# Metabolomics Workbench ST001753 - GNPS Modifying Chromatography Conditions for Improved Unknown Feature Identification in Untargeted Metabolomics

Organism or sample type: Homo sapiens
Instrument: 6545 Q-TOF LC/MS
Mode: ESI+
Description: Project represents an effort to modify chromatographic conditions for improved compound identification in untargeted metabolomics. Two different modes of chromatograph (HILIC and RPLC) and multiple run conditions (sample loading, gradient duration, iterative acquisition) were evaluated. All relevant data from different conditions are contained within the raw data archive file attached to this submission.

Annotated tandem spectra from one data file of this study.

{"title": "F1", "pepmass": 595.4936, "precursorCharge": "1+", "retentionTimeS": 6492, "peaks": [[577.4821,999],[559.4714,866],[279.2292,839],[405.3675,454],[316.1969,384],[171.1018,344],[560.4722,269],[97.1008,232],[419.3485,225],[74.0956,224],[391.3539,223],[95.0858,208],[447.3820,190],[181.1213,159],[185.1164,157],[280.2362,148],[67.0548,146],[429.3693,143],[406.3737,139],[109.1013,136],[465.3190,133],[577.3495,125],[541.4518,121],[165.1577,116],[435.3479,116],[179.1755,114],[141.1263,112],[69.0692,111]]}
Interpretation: Composition C36H67O6+; not identified further. Estimated probability 0.95.
Peaks:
- 67.0548 C5H7+
- 69.0692 C5H9+
- 95.0858 C7H11+
- 97.1008 C7H13+
- 109.1013 C8H13+
- 141.1263 C9H17O+
- 171.1018 C9H15O3+
- 181.1213 C11H17O2+
- 185.1164 C10H17O3+
- 435.3479 C27H47O4+
- 447.3820 C29H51O3+
- 559.4714 C36H63O4+ loss of 2 H2O
- 577.4821 C36H65O5+ loss of H2O

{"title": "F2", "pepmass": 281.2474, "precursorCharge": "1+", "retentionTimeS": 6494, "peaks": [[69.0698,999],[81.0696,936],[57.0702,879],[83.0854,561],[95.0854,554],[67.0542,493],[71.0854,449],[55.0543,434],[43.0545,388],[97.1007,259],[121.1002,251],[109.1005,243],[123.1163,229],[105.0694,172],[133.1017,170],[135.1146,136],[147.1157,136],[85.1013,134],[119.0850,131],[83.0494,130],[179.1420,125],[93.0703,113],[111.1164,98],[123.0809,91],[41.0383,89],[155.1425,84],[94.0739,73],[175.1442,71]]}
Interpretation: Composition C18H33O2+; not identified further. Class: Fatty Acyls. Estimated probability 1.00.
Peaks:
- 41.0383 C3H5+
- 43.0545 C3H7+
- 55.0543 C4H7+
- 57.0702 C4H9+
- 67.0542 C5H7+
- 69.0698 C5H9+
- 71.0854 C5H11+
- 81.0696 C6H9+
- 83.0494 C5H7O+
- 83.0854 C6H11+
- 85.1013 C6H13+
- 93.0703 C7H9+
- 95.0854 C7H11+
- 97.1007 C7H13+
- 105.0694 C8H9+
- 109.1005 C8H13+
- 111.1164 C8H15+
- 119.0850 C9H11+
- 121.1002 C9H13+
- 123.0809 C8H11O+
- 123.1163 C9H15+
- 133.1017 C10H13+
- 147.1157 C11H15+
- 155.1425 C10H19O+
- 179.1420 C12H19O+

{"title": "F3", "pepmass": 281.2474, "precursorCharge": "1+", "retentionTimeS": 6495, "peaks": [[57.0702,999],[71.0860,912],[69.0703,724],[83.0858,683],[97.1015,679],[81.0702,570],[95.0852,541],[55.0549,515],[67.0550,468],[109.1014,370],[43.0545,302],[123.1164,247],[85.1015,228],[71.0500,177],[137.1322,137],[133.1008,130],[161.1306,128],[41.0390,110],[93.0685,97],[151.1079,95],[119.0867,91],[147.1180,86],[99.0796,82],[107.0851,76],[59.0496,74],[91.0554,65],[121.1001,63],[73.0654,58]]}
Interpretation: Composition C18H33O2+; not identified further. Class: Fatty Acyls. Estimated probability 1.00.
Peaks:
- 41.0390 C3H5+
- 43.0545 C3H7+
- 55.0549 C4H7+
- 57.0702 C4H9+
- 59.0496 C3H7O+
- 67.0550 C5H7+
- 69.0703 C5H9+
- 71.0860 C5H11+
- 73.0654 C4H9O+
- 81.0702 C6H9+
- 83.0858 C6H11+
- 85.1015 C6H13+
- 95.0852 C7H11+
- 97.1015 C7H13+
- 99.0796 C6H11O+
- 107.0851 C8H11+
- 109.1014 C8H13+
- 121.1001 C9H13+
- 123.1164 C9H15+
- 133.1008 C10H13+
- 137.1322 C10H17+

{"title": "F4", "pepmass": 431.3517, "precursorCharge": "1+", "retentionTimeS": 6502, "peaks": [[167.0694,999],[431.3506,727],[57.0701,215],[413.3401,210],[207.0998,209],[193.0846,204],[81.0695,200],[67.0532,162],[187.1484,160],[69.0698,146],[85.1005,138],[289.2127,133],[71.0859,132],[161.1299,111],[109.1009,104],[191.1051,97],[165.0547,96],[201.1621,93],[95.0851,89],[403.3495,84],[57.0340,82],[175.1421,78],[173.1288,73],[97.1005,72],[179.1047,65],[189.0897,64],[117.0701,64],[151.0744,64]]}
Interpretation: Composition C28H47O3+; not identified further. Estimated probability 0.99.
Peaks:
- 57.0340 C3H5O+
- 57.0701 C4H9+
- 67.0532 C5H7+
- 69.0698 C5H9+
- 71.0859 C5H11+
- 81.0695 C6H9+
- 85.1005 C6H13+
- 95.0851 C7H11+
- 97.1005 C7H13+
- 109.1009 C8H13+
- 117.0701 C9H9+
- 151.0744 C9H11O2+
- 165.0547 C9H9O3+
- 167.0694 C9H11O3+
- 187.1484 C14H19+
- 189.0897 C12H13O2+
- 193.0846 C11H13O3+
- 413.3401 C28H45O2+ loss of H2O
- 431.3506 C28H47O3+ precursor

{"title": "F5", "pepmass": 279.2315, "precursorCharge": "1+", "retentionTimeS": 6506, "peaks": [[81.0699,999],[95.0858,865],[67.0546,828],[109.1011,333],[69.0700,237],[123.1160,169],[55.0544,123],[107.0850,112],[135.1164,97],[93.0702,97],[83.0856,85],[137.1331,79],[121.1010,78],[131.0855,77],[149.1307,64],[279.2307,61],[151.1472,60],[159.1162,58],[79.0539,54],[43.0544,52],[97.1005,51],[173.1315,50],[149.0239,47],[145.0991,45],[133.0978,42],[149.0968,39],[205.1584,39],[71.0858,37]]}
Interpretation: Composition C18H31O2+; not identified further. Estimated probability 1.00.
Peaks:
- 43.0544 C3H7+
- 55.0544 C4H7+
- 67.0546 C5H7+
- 69.0700 C5H9+
- 79.0539 C6H7+
- 81.0699 C6H9+
- 83.0856 C6H11+
- 93.0702 C7H9+
- 95.0858 C7H11+
- 97.1005 C7H13+
- 107.0850 C8H11+
- 109.1011 C8H13+
- 121.1010 C9H13+
- 123.1160 C9H15+
- 131.0855 C10H11+
- 135.1164 C10H15+
- 137.1331 C10H17+
- 151.1472 C11H19+
- 279.2307 C18H31O2+ precursor

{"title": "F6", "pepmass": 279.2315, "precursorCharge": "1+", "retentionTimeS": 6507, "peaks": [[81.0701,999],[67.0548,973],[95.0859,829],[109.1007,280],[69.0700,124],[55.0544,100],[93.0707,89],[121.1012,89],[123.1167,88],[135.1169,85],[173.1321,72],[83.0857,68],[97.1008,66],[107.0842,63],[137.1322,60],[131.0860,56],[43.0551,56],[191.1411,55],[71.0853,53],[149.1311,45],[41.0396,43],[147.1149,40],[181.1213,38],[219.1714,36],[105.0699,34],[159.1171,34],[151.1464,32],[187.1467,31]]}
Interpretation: Composition C18H31O2+; not identified further. Estimated probability 1.00.
Peaks:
- 43.0551 C3H7+
- 55.0544 C4H7+
- 67.0548 C5H7+
- 69.0700 C5H9+
- 71.0853 C5H11+
- 81.0701 C6H9+
- 83.0857 C6H11+
- 95.0859 C7H11+
- 97.1008 C7H13+
- 109.1007 C8H13+
- 121.1012 C9H13+
- 123.1167 C9H15+
- 131.0860 C10H11+
- 135.1169 C10H15+
- 137.1322 C10H17+

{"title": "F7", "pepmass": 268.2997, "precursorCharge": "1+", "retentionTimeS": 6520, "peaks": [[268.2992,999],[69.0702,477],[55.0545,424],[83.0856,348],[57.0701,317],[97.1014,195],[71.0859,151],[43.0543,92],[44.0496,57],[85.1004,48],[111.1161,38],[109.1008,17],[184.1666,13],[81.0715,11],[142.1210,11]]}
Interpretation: Composition C18H38N+; not identified further. Estimated probability 1.00.
Peaks:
- 43.0543 C3H7+
- 44.0496 C2H6N+
- 55.0545 C4H7+
- 57.0701 C4H9+
- 69.0702 C5H9+
- 71.0859 C5H11+
- 83.0856 C6H11+
- 85.1004 C6H13+
- 97.1014 C7H13+
- 111.1161 C8H15+
- 268.2992 C18H38N+ precursor

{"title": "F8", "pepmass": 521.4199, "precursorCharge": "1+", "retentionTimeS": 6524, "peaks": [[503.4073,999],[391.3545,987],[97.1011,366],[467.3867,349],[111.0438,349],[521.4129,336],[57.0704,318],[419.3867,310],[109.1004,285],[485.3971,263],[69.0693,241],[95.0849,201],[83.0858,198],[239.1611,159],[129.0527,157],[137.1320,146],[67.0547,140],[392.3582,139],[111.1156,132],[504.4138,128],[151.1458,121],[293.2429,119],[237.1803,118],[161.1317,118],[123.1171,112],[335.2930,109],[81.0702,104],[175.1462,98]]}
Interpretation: Level 4: C32H56O5 | [M+H]+.
Peaks:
- 57.0704 C4H9+
- 67.0547 C5H7+
- 69.0693 C5H9+
- 81.0702 C6H9+
- 83.0858 C6H11+
- 95.0849 C7H11+
- 97.1011 C7H13+
- 109.1004 C8H13+
- 111.0438 C6H7O2+
- 111.1156 C8H15+
- 123.1171 C9H15+
- 137.1320 C10H17+
- 161.1317 C12H17+
- 335.2930 C22H39O2+
- 391.3545 C26H47O2+
- 419.3867 C28H51O2+
- 467.3867 C32H51O2+ loss of 3 H2O
- 485.3971 C32H53O3+ loss of 2 H2O
- 503.4073 C32H55O4+ loss of H2O
- 504.4138 C32H56O4+•
- 521.4129 C32H57O5+ precursor

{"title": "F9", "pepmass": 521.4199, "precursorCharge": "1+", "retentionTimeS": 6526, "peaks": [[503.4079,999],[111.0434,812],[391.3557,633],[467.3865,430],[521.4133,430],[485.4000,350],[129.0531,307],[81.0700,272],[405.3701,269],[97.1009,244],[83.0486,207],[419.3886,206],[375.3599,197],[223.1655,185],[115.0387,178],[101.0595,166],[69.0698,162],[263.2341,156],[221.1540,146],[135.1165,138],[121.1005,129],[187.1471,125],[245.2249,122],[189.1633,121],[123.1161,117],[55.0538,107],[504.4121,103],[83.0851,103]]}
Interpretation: Level 4: C32H57O5+.
Peaks:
- 55.0538 C4H7+
- 69.0698 C5H9+
- 81.0700 C6H9+
- 83.0486 C5H7O+
- 83.0851 C6H11+
- 97.1009 C7H13+
- 101.0595 C5H9O2+
- 111.0434 C6H7O2+
- 115.0387 C5H7O3+
- 121.1005 C9H13+
- 123.1161 C9H15+
- 135.1165 C10H15+
- 187.1471 C14H19+
- 189.1633 C14H21+
- 221.1540 C14H21O2+
- 245.2249 C18H29+
- 375.3599 C26H47O+
- 391.3557 C26H47O2+
- 405.3701 C27H49O2+
- 419.3886 C28H51O2+
- 467.3865 C32H51O2+ loss of 3 H2O
- 485.4000 C32H53O3+ loss of 2 H2O
- 503.4079 C32H55O4+ loss of H2O
- 521.4133 C32H57O5+ precursor

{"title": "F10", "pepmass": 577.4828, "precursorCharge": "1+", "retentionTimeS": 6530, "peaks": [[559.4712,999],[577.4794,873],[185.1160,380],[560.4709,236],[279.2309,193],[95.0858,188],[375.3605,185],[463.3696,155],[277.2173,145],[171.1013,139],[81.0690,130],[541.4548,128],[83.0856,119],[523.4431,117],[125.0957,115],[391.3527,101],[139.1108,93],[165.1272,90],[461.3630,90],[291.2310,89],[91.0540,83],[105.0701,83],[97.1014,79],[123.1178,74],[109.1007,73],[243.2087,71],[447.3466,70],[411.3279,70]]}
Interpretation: Ion formula probably C36H65O5+. Estimated probability 0.84.
Peaks:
- 81.0690 C6H9+
- 83.0856 C6H11+
- 91.0540 C7H7+
- 95.0858 C7H11+
- 97.1014 C7H13+
- 105.0701 C8H9+
- 109.1007 C8H13+
- 125.0957 C8H13O+
- 139.1108 C9H15O+
- 165.1272 C11H17O+
- 171.1013 C9H15O3+
- 185.1160 C10H17O3+
- 279.2309 C18H31O2+
- 291.2310 C19H31O2+
- 375.3605 C26H47O+
- 447.3466 C28H47O4+
- 461.3630 C29H49O4+
- 559.4712 C36H63O4+ loss of H2O
- 577.4794 C36H65O5+ precursor

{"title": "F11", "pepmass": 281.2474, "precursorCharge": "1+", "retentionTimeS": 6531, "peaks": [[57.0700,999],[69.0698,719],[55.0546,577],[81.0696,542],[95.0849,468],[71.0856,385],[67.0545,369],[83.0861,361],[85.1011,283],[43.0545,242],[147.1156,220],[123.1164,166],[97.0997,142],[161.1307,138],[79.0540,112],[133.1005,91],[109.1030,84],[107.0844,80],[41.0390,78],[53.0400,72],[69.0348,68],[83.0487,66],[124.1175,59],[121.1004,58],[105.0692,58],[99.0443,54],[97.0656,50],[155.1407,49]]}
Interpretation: Composition C18H33O2+; not identified further. Estimated probability 1.00.
Peaks:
- 41.0390 C3H5+
- 43.0545 C3H7+
- 55.0546 C4H7+
- 57.0700 C4H9+
- 67.0545 C5H7+
- 69.0698 C5H9+
- 71.0856 C5H11+
- 79.0540 C6H7+
- 81.0696 C6H9+
- 83.0487 C5H7O+
- 83.0861 C6H11+
- 85.1011 C6H13+
- 95.0849 C7H11+
- 99.0443 C5H7O2+
- 105.0692 C8H9+
- 107.0844 C8H11+
- 121.1004 C9H13+
- 123.1164 C9H15+
- 133.1005 C10H13+
- 147.1156 C11H15+

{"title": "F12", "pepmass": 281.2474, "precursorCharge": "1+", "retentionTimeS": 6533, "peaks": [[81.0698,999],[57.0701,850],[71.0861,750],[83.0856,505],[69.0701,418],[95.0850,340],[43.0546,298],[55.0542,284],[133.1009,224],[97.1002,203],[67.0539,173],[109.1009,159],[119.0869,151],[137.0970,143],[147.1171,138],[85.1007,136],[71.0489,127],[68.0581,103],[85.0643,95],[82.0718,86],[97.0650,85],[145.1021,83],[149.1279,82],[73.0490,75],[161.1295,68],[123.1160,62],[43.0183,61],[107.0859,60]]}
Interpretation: Composition C18H33O2+; not identified further. Estimated probability 1.00.
Peaks:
- 43.0183 C2H3O+
- 43.0546 C3H7+
- 55.0542 C4H7+
- 57.0701 C4H9+
- 67.0539 C5H7+
- 69.0701 C5H9+
- 71.0489 C4H7O+
- 71.0861 C5H11+
- 81.0698 C6H9+
- 83.0856 C6H11+
- 85.0643 C5H9O+
- 85.1007 C6H13+
- 95.0850 C7H11+
- 97.0650 C6H9O+
- 97.1002 C7H13+
- 107.0859 C8H11+
- 109.1009 C8H13+
- 123.1160 C9H15+
- 133.1009 C10H13+
- 147.1171 C11H15+

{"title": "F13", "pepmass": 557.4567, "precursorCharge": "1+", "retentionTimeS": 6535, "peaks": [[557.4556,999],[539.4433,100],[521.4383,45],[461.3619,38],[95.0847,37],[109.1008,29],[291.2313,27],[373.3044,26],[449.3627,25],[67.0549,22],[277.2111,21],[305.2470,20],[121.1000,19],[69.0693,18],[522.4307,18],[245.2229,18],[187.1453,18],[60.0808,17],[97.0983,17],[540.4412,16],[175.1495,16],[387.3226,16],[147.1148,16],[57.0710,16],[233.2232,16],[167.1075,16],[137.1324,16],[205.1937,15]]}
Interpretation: Composition C36H61O4+; not identified further. Estimated probability 0.95.
Peaks:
- 67.0549 C5H7+
- 69.0693 C5H9+
- 95.0847 C7H11+
- 109.1008 C8H13+
- 121.1000 C9H13+
- 137.1324 C10H17+
- 205.1937 C15H25+
- 291.2313 C19H31O2+
- 305.2470 C20H33O2+
- 449.3627 C28H49O4+
- 461.3619 C29H49O4+ loss of C7H12
- 539.4433 C36H59O3+ loss of H2O
- 557.4556 C36H61O4+ precursor

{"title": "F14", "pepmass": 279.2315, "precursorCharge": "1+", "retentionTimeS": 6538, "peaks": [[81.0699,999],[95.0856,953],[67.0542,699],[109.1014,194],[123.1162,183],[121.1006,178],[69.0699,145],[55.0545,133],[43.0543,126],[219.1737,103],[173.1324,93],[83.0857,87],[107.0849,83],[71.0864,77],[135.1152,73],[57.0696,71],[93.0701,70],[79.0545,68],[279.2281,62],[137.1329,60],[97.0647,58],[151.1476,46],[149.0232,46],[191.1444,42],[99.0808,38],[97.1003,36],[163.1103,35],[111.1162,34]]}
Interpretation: Composition C18H31O2+; not identified further. Estimated probability 1.00.
Peaks:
- 43.0543 C3H7+
- 55.0545 C4H7+
- 57.0696 C4H9+
- 67.0542 C5H7+
- 69.0699 C5H9+
- 79.0545 C6H7+
- 81.0699 C6H9+
- 83.0857 C6H11+
- 93.0701 C7H9+
- 95.0856 C7H11+
- 97.0647 C6H9O+
- 107.0849 C8H11+
- 109.1014 C8H13+
- 121.1006 C9H13+
- 123.1162 C9H15+
- 137.1329 C10H17+
- 151.1476 C11H19+
- 219.1737 C15H23O+ loss of C3H8O
- 279.2281 C18H31O2+ precursor

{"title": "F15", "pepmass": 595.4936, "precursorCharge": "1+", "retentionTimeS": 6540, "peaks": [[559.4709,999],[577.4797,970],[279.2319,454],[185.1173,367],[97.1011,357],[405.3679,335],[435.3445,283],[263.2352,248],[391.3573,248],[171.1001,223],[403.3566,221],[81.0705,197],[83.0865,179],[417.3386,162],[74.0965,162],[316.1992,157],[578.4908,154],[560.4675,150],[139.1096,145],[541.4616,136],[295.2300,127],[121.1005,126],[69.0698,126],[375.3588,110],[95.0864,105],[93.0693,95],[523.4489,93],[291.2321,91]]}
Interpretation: Composition C36H67O6+; not identified further. Estimated probability 0.91.
Peaks:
- 69.0698 C5H9+
- 81.0705 C6H9+
- 93.0693 C7H9+
- 97.1011 C7H13+
- 121.1005 C9H13+
- 185.1173 C10H17O3+
- 263.2352 C18H31O+
- 279.2319 C18H31O2+
- 291.2321 C19H31O2+
- 391.3573 C26H47O2+
- 403.3566 C27H47O2+
- 435.3445 C27H47O4+
- 523.4489 C36H59O2+ loss of H8O4
- 541.4616 C36H61O3+ loss of 3 H2O
- 559.4709 C36H63O4+ loss of 2 H2O
- 577.4797 C36H65O5+ loss of H2O
- 578.4908 C36H66O5+•

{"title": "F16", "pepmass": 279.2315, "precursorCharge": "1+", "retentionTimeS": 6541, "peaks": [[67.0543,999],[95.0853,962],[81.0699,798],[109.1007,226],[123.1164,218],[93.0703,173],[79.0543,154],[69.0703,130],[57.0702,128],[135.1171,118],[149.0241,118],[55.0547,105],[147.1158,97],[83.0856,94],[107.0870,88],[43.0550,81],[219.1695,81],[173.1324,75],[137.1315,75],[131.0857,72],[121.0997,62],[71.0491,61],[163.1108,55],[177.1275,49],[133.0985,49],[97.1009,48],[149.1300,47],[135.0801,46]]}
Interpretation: Composition C18H31O2+; not identified further. Estimated probability 1.00.
Peaks:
- 43.0550 C3H7+
- 55.0547 C4H7+
- 57.0702 C4H9+
- 67.0543 C5H7+
- 69.0703 C5H9+
- 71.0491 C4H7O+
- 79.0543 C6H7+
- 81.0699 C6H9+
- 83.0856 C6H11+
- 93.0703 C7H9+
- 95.0853 C7H11+
- 97.1009 C7H13+
- 109.1007 C8H13+
- 123.1164 C9H15+
- 131.0857 C10H11+
- 135.0801 C9H11O+
- 135.1171 C10H15+
- 137.1315 C10H17+
- 147.1158 C11H15+
- 163.1108 C11H15O+
- 177.1275 C12H17O+

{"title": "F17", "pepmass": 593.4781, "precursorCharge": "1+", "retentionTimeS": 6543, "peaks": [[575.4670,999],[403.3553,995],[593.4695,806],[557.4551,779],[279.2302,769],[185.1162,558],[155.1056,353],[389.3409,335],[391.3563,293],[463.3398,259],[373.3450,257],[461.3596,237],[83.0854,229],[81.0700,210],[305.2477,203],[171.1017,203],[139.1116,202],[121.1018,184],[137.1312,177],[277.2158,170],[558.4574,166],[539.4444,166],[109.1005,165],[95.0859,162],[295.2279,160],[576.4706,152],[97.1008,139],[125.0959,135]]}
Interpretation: Not annotated.

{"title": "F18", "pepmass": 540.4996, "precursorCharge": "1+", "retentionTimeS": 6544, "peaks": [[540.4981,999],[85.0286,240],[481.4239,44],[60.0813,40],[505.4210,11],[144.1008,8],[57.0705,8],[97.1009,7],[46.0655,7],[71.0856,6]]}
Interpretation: CAR 26:0, C33H65NO4, [M+H]+; acylcarnitine by its class-specific fragments.
Peaks:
- 60.0813 C3H10N+
- 85.0286 C4H5O2+
- 481.4239 C30H57O4+ loss of C3H9N
- 540.4981 C33H66NO4+ precursor

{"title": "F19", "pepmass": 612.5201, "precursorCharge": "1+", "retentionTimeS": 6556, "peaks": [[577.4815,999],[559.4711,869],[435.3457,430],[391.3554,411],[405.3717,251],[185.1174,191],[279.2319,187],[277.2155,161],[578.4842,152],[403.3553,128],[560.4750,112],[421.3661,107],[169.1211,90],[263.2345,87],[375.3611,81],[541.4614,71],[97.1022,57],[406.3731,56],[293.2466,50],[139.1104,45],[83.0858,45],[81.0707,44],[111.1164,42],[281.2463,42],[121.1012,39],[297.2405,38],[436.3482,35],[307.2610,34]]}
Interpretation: Ion C36H70NO6+, likely [M+NH4]+ of C36H66O6; structure open. Estimated probability 0.92.
Peaks:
- 81.0707 C6H9+
- 83.0858 C6H11+
- 111.1164 C8H15+
- 169.1211 C10H17O2+
- 185.1174 C10H17O3+
- 277.2155 C18H29O2+
- 279.2319 C18H31O2+
- 281.2463 C18H33O2+
- 293.2466 C19H33O2+
- 375.3611 C26H47O+
- 391.3554 C26H47O2+
- 405.3717 C27H49O2+
- 421.3661 C27H49O3+
- 541.4614 C36H61O3+ loss of H9NO3
- 559.4711 C36H63O4+ loss of 2 H2O + NH3
- 577.4815 C36H65O5+ loss of H2O + NH3

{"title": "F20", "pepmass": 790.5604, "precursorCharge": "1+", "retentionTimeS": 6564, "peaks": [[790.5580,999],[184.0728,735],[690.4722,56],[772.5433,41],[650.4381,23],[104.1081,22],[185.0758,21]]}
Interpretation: Ion C42H81NO10P+, likely [M+H]+ of C42H80NO10P; structure open. Class: Glycerophospholipids. Estimated probability 0.91.
Peaks:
- 184.0728 C5H15NO4P+
- 690.4722 C36H69NO9P+
- 772.5433 C42H79NO9P+ loss of H2O
- 790.5580 C42H81NO10P+ precursor

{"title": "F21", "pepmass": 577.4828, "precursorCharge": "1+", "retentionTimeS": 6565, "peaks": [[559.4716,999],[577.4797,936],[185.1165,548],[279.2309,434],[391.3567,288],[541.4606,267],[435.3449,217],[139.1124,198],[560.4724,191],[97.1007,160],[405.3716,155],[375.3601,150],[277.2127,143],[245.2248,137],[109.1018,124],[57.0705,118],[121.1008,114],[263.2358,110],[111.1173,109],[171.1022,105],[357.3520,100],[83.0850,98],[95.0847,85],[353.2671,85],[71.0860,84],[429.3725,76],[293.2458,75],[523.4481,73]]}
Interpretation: Ion formula probably C36H65O5+. Estimated probability 0.71.
Peaks:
- 57.0705 C4H9+
- 71.0860 C5H11+
- 83.0850 C6H11+
- 95.0847 C7H11+
- 97.1007 C7H13+
- 109.1018 C8H13+
- 111.1173 C8H15+
- 121.1008 C9H13+
- 139.1124 C9H15O+
- 171.1022 C9H15O3+
- 185.1165 C10H17O3+
- 245.2248 C18H29+
- 263.2358 C18H31O+
- 279.2309 C18H31O2+
- 293.2458 C19H33O2+
- 353.2671 C21H37O4+
- 357.3520 C26H45+
- 375.3601 C26H47O+
- 391.3567 C26H47O2+
- 405.3716 C27H49O2+
- 429.3725 C29H49O2+
- 435.3449 C27H47O4+
- 523.4481 C36H59O2+ loss of 3 H2O
- 541.4606 C36H61O3+ loss of 2 H2O
- 559.4716 C36H63O4+ loss of H2O
- 577.4797 C36H65O5+ precursor

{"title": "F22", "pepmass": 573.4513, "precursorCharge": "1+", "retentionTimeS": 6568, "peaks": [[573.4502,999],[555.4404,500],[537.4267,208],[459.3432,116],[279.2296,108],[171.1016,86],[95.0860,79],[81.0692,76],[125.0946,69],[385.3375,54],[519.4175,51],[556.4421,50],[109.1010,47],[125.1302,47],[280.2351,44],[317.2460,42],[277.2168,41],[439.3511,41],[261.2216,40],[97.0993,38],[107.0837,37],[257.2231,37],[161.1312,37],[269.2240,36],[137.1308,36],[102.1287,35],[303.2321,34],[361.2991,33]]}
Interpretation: Composition C36H61O5+; not identified further. Estimated probability 0.96.
Peaks:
- 81.0692 C6H9+
- 95.0860 C7H11+
- 109.1010 C8H13+
- 161.1312 C12H17+
- 171.1016 C9H15O3+
- 261.2216 C18H29O+
- 277.2168 C18H29O2+
- 303.2321 C20H31O2+
- 317.2460 C21H33O2+
- 519.4175 C36H55O2+ loss of 3 H2O
- 537.4267 C36H57O3+ loss of 2 H2O
- 555.4404 C36H59O4+ loss of H2O
- 573.4502 C36H61O5+ precursor
